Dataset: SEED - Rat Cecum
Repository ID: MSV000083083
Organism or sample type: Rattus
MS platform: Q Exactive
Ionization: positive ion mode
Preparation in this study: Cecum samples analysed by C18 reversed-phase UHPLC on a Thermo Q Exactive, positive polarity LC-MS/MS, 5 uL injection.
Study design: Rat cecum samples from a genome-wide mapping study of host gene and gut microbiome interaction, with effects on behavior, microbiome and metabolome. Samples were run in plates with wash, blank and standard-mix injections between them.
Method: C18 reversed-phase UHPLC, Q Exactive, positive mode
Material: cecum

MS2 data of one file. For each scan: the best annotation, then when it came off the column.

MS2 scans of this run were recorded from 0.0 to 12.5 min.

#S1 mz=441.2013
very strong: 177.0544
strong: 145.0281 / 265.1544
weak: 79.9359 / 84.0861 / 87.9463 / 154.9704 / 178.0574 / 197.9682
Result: Diferuloyl putrescine, COc1cc(C=CC(=O)NCCCCNC(=O)C=Cc2ccc(O)c(OC)c2)ccc1O; C24H28N2O6, [M+H]+. No standard was run. Estimated probability 0.94. Observed at 3.7 min.
Possible structures for C24H28N2O6 [M+H]+ (probability): Diferuloyl putrescine, COc1cc(C=CC(=O)NCCCCNC(=O)C=Cc2ccc(O)c(OC)c2)ccc1O 94%; other 6%

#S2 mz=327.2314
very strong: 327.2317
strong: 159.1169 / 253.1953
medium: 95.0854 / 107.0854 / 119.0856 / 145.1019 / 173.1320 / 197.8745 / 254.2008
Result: Ion formula C22H31O2+; adduct and structure open. Estimated probability 1.00. Observed at 4.2 min.
Possible structures (probability): Testosterone propionate, CCC(=O)OC1CCC2C3CCC4=CC(=O)CCC4(C)C3CCC12C as [M+H-H2O]+ 30%; 17beta-hydroxy-5alpha-androst-1-en-3-one propionate, CCC(=O)OC1CCC2C3CCC4CC(=O)C=CC4(C)C3CCC12C as [M+H-H2O]+ 7%; CC(=O)OC1=CCC2C3CCC4C=C(C)C=CC4(C)C3CCC12C as [M+H]+ 5%; other 58%

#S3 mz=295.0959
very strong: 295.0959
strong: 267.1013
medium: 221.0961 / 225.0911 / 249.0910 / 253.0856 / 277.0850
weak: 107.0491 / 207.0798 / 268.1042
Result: Ion formula C18H15O4+; adduct and structure open. Estimated probability 1.00. Observed at 3.4 min.

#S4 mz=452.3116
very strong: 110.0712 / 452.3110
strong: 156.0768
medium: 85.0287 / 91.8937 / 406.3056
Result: Likely formula C24H41N3O5 ([M+H]+, ion C24H42N3O5+). Estimated probability 0.94. Observed at 4.1 min.
Possible structures for C24H41N3O5 [M+H]+ (probability): O=C(O)CCCCCCCCCCCCCCCCC(=O)NC(Cc1cnc[nH]1)C(=O)O (in silico) 12%; O=C(CCCCCCCC1OC1CCCCCCCCO)NC(Cc1cnc[nH]1)C(=O)O (in silico) 6%; other 82%

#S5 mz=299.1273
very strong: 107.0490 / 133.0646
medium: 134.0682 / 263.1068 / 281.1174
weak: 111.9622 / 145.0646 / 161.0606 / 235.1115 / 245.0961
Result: Enterolactone, C18H18O4, [M+H]+, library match (level 2). SMILES O=C1OCC(Cc2cccc(O)c2)C1Cc1cccc(O)c1. Observed at 3.6 min.

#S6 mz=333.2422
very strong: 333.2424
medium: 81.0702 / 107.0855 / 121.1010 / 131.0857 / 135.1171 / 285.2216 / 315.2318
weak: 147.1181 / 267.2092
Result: Ion formula C21H33O3+; adduct and structure open. Likely class: Steroids and steroid derivatives. Estimated probability 1.00. Observed at 3.8 min.

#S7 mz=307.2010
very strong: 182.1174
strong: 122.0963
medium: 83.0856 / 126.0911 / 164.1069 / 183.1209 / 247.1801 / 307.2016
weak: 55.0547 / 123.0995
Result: Tentative composition C17H27N2O3+. Estimated probability 0.51. Observed at 4.1 min.

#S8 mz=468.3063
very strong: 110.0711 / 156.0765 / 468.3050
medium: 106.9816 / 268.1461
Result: Ion formula C24H42N3O6+; adduct and structure open. Estimated probability 0.93. Observed at 3.6 min.
Possible structures for C24H41N3O6 [M+H]+ (probability): CCCCCCCCC1OOC(CCCCCCCC(=O)NC(Cc2cnc[nH]2)C(=O)O)O1 (in silico) 10%; other 90%

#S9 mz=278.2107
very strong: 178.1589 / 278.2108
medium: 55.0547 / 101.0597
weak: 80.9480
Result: Ion formula C17H28NO2+; adduct and structure open. Estimated probability 1.00. Observed at 3.5 min.

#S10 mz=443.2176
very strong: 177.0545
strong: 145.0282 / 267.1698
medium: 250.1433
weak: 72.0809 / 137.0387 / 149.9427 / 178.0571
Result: Ion formula C24H31N2O6+; adduct and structure open. Estimated probability 0.95. Observed at 3.6 min.

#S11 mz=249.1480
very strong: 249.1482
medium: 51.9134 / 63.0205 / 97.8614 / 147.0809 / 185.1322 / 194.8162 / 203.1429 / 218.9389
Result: Ion formula C15H21O3+; adduct and structure open. Estimated probability 0.99. Observed at 3.4 min.

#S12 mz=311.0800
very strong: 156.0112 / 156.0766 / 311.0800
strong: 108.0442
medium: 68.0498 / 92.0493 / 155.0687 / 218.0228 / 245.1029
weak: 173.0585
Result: Sulfadimethoxine, C12H14N4O4S, [M+H]+, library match (level 2). SMILES COc1cc(NS(=O)(=O)c2ccc(N)cc2)nc(OC)n1 Alternative with the same formula: Sulfadoxine (COc1ncnc(NS(=O)(=O)c2ccc(N)cc2)c1OC). Observed at 3.6 min.

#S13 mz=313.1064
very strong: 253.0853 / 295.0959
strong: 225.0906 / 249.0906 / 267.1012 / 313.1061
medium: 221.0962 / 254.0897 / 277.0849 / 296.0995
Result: Likely formula C18H16O5 ([M+H]+, ion C18H17O5+). Estimated probability 0.90. Observed at 3.4 min.

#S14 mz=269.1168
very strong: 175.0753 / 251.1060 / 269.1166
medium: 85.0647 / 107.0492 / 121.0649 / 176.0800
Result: Ion formula C17H17O3+; adduct and structure open. Estimated probability 1.00. Observed at 4.1 min.

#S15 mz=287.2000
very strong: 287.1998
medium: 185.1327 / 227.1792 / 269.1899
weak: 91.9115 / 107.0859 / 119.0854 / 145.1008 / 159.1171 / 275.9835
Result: Ion formula C19H27O2+; adduct and structure open. Estimated probability 0.99. Observed at 4.2 min.
Possible structures for C19H26O2 [M+H]+ (probability): CC12CCC(=O)CC1CCC1=C2CCC2(C)C(=O)CCC12 16%; other 84%

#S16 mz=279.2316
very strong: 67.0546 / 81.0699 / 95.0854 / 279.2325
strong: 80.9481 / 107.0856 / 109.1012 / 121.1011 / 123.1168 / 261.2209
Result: Ion formula C18H31O2+; adduct and structure open. Estimated probability 1.00. Observed at 4.3 min.

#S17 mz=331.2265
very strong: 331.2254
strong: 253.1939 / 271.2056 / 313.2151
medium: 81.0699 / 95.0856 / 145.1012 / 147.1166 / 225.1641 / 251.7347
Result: Ion formula C21H31O3+; adduct and structure open. Estimated probability 1.00. Observed at 4.1 min.

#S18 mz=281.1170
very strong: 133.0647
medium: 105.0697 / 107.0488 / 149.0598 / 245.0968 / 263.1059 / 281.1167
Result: Ion formula C18H17O3+; adduct and structure open. Likely class: Furanoid lignans. Estimated probability 0.98. Observed at 3.6 min.
Possible structures for C18H18O4 [M+H-H2O]+ (probability): Enterolactone, O=C1OCC(Cc2cccc(O)c2)C1Cc1cccc(O)c1 30%; other 70%

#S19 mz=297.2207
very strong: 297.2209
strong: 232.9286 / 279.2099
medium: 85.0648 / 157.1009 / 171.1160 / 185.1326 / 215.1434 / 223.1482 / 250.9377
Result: Ion formula C21H29O+; adduct and structure open. Estimated probability 0.96. Observed at 4.0 min.
Possible structures (probability): 7-Dehydropregnenolone, CC(=O)C1CCC2C3=CC=C4CC(O)CCC4(C)C3CCC12C as [M+H-H2O]+ 26%; CC(=O)C1CCC2C3=CC=C4C=CCCC4(C)C3CCC12C as [M+H]+ 18%; other 56%

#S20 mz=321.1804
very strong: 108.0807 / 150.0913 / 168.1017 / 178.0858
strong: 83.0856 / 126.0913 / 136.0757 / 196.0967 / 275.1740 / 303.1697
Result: Likely formula C17H24N2O4 ([M+H]+, ion C17H25N2O4+). Estimated probability 0.91. Observed at 3.6 min.

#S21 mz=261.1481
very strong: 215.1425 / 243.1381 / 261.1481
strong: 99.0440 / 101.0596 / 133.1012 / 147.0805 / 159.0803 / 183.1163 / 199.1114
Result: Ion formula C16H21O3+; adduct and structure open. Estimated probability 1.00. Observed at 4.3 min.

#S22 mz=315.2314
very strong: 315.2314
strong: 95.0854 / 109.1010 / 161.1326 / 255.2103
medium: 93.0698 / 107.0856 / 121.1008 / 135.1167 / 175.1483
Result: Ion formula C21H31O2+; adduct and structure open. Estimated probability 1.00. Observed at 4.2 min.
Possible structures (probability): 5beta-pregn-11-ene-3,20-dione, CC(=O)C1CCC2C3CCC4CC(=O)CCC4(C)C3C=CC12C as [M+H]+ 37%; 5beta-dihydrodeoxycorticosterone, CC12CCC(=O)CC1CCC1C2CCC2(C)C(C(=O)CO)CCC12 as [M+H-H2O]+ 4%; other 59%

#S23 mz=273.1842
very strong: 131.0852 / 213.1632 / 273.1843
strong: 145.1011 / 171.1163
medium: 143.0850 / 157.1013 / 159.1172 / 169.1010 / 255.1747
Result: Ion formula C18H25O2+; adduct and structure open. Estimated probability 1.00. Observed at 3.7 min.

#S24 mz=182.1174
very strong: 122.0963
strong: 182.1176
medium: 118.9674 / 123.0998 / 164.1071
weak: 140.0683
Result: Likely formula C10H15NO2 ([M+H]+, ion C10H16NO2+). Estimated probability 0.99. Observed at 4.1 min.

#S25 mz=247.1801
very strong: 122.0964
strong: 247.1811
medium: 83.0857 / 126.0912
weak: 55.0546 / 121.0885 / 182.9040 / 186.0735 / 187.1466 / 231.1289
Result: Ion formula C15H23N2O+; adduct and structure open. Estimated probability 0.98. Observed at 4.1 min.

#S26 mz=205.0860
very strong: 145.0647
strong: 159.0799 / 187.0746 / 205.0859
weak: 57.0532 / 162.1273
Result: Ion formula C12H13O3+; adduct and structure open. Estimated probability 1.00. Observed at 3.3 min.

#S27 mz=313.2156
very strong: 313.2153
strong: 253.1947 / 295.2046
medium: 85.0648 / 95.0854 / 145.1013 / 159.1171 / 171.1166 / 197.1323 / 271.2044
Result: Ion formula C21H29O2+; adduct and structure open. Estimated probability 1.00. Observed at 4.1 min.
Possible structures (probability): dydrogesterone, CC(=O)C1CCC2C3C=CC4=CC(=O)CCC4(C)C3CCC12C as [M+H]+ 10%; 11alpha,12alpha-Epoxy-5beta-pregnane-3,20-dione, CC(=O)C1CCC2C3CCC4CC(=O)CCC4(C)C3C3OC3C12C as [M+H-H2O]+ 7%; CC(=O)C1CCC2C3=CCC4CC(=O)CCC4(C)C3CC(O)C12C as [M+H-H2O]+ (in silico) 3%; other 80%

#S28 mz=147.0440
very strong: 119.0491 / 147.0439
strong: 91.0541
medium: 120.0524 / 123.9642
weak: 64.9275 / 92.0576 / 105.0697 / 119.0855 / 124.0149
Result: Ion formula C9H7O2+; adduct and structure open. May be an in-source fragment. Estimated probability 1.00. Observed at 3.8 min.

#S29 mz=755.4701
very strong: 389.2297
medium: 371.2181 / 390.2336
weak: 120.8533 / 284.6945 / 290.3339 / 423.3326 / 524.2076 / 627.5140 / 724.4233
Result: Ion formula C42H68NaO10+; adduct and structure open. Estimated probability 0.95. Observed at 3.3 min.

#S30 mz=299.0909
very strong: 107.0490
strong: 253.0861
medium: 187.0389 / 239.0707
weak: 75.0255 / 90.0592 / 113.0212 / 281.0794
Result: Ion formula C17H15O5+; adduct and structure open. Estimated probability 1.00. Observed at 3.5 min.

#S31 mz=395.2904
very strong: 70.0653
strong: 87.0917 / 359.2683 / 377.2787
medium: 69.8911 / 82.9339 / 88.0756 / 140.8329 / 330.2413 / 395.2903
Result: Likely formula C22H38N2O4 ([M+H]+, ion C22H39N2O4+). Estimated probability 0.80. Observed at 4.5 min.

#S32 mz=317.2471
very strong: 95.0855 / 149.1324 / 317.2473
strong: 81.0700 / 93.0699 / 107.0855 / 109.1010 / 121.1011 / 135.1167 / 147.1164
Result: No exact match. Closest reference: Lithocholic acid, CC(CCC(=O)O)C1CCC2C3CCC4CC(O)CCC4(C)C3CCC12C ([M+H-H2O]+ 359.2945), shifted by -42.0470 (-C3H6). Ion formula C21H33O2+. The formula is firmer than the structure. Observed at 4.5 min.

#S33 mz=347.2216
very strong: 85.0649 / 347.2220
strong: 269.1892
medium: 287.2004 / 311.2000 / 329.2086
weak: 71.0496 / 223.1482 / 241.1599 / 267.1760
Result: Likely formula C21H30O4 ([M+H]+, ion C21H31O4+). Estimated probability 0.96. Observed at 4.4 min.
Possible structures for C21H30O4 [M+H]+ (probability): CC(=O)C1CCC2C3=CC(=O)C4CC(O)CCC4(C)C3C(O)CC12C 11%; CC(=O)C1CCC2C3=CC(=O)C4CC(O)C(O)CC4(C)C3CCC12C 6%; CC(=O)C1CCC2C3C(=O)C=C4CC(O)CCC4(C)C3C(O)CC12C 5%; CC(=O)C1CCC2C3CC(O)C4=CC(=O)CC(O)C4(C)C3CCC12C 4%; other 74%

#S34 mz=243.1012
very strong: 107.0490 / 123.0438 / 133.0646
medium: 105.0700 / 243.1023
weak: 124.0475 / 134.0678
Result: [M+H]+, C15H14O3, Oc1ccc(C2COc3cc(O)ccc3C2)cc1, Equol [level 2]. Observed at 4.2 min.
